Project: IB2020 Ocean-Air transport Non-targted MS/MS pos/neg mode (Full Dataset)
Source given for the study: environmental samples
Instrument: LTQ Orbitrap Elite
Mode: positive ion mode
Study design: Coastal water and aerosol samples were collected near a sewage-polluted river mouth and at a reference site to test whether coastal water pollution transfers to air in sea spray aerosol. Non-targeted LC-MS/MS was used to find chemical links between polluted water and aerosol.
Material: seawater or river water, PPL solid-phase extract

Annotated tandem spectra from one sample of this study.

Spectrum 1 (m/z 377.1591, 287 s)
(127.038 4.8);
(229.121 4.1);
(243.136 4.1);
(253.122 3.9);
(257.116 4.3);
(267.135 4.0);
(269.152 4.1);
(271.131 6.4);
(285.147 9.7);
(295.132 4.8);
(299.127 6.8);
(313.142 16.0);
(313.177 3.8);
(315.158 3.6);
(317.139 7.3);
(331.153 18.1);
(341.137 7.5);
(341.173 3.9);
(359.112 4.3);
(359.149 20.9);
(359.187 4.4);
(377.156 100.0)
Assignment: The ion is C20H25O7+. Estimated probability 0.99.
Peak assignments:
- m/z 127.038 C6H7O3+
- m/z 229.121 C15H17O2+
- m/z 243.136 C16H19O2+
- m/z 253.122 C17H17O2+
- m/z 257.116 C16H17O3+
- m/z 269.152 C18H21O2+
- m/z 271.131 C17H19O3+
- m/z 285.147 C18H21O3+
- m/z 295.132 C19H19O3+
- m/z 299.127 C18H19O4+
- m/z 313.142 C19H21O4+
- m/z 315.158 C19H23O4+
- m/z 331.153 C19H23O5+
- m/z 341.137 C20H21O5+
- m/z 359.149 C20H23O6+
- m/z 377.156 precursor

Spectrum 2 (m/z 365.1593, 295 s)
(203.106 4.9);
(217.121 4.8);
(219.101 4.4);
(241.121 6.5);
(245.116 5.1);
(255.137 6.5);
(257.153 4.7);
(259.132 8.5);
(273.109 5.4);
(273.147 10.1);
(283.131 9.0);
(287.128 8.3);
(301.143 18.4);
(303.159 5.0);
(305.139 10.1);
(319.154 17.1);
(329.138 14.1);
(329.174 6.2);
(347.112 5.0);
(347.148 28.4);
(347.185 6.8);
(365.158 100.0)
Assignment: C19H25O7+; most likely C19H24O7 as [M+H]+. No structure assigned. Estimated probability 0.96.
Peak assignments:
- m/z 203.106 C13H15O2+
- m/z 217.121 C14H17O2+
- m/z 219.101 C13H15O3+
- m/z 241.121 C16H17O2+
- m/z 245.116 C15H17O3+
- m/z 255.137 C17H19O2+
- m/z 257.153 C17H21O2+
- m/z 259.132 C16H19O3+
- m/z 273.147 C17H21O3+
- m/z 283.131 C18H19O3+
- m/z 303.159 C18H23O4+
- m/z 329.138 C19H21O5+
- m/z 347.148 C19H23O6+
- m/z 365.158 precursor

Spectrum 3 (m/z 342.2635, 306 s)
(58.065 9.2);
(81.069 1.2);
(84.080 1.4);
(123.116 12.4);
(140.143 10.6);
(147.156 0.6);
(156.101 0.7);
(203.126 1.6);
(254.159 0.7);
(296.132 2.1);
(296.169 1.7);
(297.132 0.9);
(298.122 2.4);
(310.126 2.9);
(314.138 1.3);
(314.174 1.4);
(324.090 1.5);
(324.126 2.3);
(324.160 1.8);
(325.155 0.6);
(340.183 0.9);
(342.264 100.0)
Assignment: The ion is C19H36NO4+. Estimated probability 0.96.
Peak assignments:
- m/z 58.065 C3H8N+
- m/z 81.069 C6H9+
- m/z 84.080 C5H10N+
- m/z 123.116 C9H15+
- m/z 140.143 C9H18N+
- m/z 156.101 C8H14NO2+
- m/z 203.126 C10H19O4+
- m/z 342.264 precursor

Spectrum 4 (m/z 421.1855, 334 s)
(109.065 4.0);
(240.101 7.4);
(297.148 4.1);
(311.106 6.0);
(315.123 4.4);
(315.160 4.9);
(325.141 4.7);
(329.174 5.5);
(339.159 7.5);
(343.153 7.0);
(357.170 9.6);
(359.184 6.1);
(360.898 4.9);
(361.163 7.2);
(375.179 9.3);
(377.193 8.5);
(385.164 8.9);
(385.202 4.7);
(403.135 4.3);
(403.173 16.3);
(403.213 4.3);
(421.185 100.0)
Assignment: The ion is C22H29O8+. Estimated probability 0.99.
Peak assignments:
- m/z 109.065 C7H9O+
- m/z 297.148 C19H21O3+
- m/z 325.141 C20H21O4+
- m/z 329.174 C20H25O4+
- m/z 339.159 C21H23O4+
- m/z 343.153 C20H23O5+
- m/z 359.184 C21H27O5+
- m/z 361.163 C20H25O6+
- m/z 375.179 C21H27O6+
- m/z 377.193 C21H29O6+
- m/z 385.164 C22H25O6+
- m/z 403.173 C22H27O7+
- m/z 421.185 precursor

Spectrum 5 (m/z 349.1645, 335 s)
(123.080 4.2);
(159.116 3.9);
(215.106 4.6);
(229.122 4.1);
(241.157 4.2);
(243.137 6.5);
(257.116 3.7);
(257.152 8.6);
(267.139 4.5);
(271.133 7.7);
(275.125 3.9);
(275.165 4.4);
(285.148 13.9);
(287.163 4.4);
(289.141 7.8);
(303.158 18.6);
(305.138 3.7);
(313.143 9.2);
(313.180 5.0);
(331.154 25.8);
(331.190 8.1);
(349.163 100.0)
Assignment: C19H25O6+; most likely C19H24O6 as [M+H]+. No structure assigned. Estimated probability 0.94.
Peak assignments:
- m/z 123.080 C8H11O+
- m/z 159.116 C12H15+
- m/z 215.106 C14H15O2+
- m/z 229.122 C15H17O2+
- m/z 241.157 C17H21O+
- m/z 243.137 C16H19O2+
- m/z 257.116 C16H17O3+
- m/z 257.152 C17H21O2+
- m/z 285.148 C18H21O3+
- m/z 287.163 C18H23O3+
- m/z 303.158 C18H23O4+
- m/z 305.138 C17H21O5+
- m/z 331.154 C19H23O5+
- m/z 349.163 precursor

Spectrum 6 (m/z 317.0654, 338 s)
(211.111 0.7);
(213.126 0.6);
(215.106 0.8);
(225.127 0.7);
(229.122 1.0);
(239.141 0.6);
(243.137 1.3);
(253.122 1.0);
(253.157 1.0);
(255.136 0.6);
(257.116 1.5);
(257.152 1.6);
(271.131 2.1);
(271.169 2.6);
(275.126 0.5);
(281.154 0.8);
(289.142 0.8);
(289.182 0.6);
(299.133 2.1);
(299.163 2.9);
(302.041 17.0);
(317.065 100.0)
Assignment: The ion is C16H13O7+. Estimated probability 0.94.
Peak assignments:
- m/z 302.041 C15H10O7+•
- m/z 317.065 precursor

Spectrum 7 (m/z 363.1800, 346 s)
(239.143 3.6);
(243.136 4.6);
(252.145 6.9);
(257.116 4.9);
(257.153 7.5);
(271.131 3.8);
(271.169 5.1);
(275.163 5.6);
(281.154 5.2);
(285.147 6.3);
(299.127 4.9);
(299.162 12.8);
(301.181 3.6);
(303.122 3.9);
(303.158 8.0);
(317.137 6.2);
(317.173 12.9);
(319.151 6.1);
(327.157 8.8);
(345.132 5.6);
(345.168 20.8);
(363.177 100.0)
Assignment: C20H27O6+; most likely C20H26O6 as [M+H]+. No structure assigned. Estimated probability 0.94.
Peak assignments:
- m/z 243.136 C16H19O2+
- m/z 257.116 C16H17O3+
- m/z 257.153 C17H21O2+
- m/z 271.131 C17H19O3+
- m/z 275.163 C17H23O3+
- m/z 285.147 C18H21O3+
- m/z 299.127 C18H19O4+
- m/z 299.162 C19H23O3+
- m/z 303.122 C17H19O5+
- m/z 303.158 C18H23O4+
- m/z 317.137 C18H21O5+
- m/z 317.173 C19H25O4+
- m/z 327.157 C20H23O4+
- m/z 345.168 C20H25O5+
- m/z 363.177 precursor

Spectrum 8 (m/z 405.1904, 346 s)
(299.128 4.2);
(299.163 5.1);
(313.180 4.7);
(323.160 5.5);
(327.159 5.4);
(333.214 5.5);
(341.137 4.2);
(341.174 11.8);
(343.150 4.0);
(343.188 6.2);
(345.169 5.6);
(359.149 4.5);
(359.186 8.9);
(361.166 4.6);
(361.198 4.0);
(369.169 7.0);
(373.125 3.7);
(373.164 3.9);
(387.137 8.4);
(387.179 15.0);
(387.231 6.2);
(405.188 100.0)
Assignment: C22H29O7+; most likely C22H28O7 as [M+H]+. No structure assigned. Likely class: Prenol lipids. Estimated probability 0.94.
Peak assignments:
- m/z 299.163 C19H23O3+
- m/z 327.159 C20H23O4+
- m/z 341.137 C20H21O5+
- m/z 341.174 C21H25O4+
- m/z 343.188 C21H27O4+
- m/z 345.169 C20H25O5+
- m/z 359.149 C20H23O6+
- m/z 369.169 C22H25O5+
- m/z 387.179 C22H27O6+
- m/z 405.188 precursor
